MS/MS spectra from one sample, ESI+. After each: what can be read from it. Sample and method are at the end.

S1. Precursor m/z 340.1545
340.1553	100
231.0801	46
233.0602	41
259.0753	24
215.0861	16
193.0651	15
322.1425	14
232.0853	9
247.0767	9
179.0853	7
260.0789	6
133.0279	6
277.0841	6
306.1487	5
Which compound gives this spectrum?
Likely formula C20H21NO4 ([M+H]+, ion C20H22NO4+). RT 315 s.

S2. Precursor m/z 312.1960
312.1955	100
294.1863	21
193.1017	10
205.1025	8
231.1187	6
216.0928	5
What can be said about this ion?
Likely formula C20H25NO2 ([M+H]+, ion C20H26NO2+). Likely class: Dibenzocycloheptenes. RT 355 s.
Chance of each structure for C20H25NO2 [M+H]+: CN(C)CC(O)CC1(O)c2ccccc2CCc2ccccc21 (13%) | CN(C)CCCC1(O)c2ccccc2CC(O)c2ccccc21 (in silico) (3%) | other (84%)

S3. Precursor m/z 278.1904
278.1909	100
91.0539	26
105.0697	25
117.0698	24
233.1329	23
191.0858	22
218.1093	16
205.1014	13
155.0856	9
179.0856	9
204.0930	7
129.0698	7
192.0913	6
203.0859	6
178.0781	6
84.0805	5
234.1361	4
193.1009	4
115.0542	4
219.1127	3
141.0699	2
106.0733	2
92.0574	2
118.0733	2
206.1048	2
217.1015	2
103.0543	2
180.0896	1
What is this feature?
Amitriptyline, C20H23N, [M+H]+, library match (level 2). SMILES C(CCN(C)C)=C1c2ccccc2CCc2ccccc21. (Benzenoids / Dibenzocycloheptenes). RT 469 s.

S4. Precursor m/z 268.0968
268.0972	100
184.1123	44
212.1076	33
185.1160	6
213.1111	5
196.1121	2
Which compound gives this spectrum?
Ion formula C16H14NO3+; adduct and structure open. Likely class: Coumarins and derivatives. RT 574 s.
Chance of each structure for C16H15NO4 [M+H-H2O]+: Coumarin 343, O=C(O)c1cc2cc3c4c(c2oc1=O)CCCN4CCC3 (30%) | other (70%)

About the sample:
Organism or sample type: Burkholderia
Mass spectrometer: impact
Run type: standard
Medium: LB
Project: Burkholderia trimethoprim LB
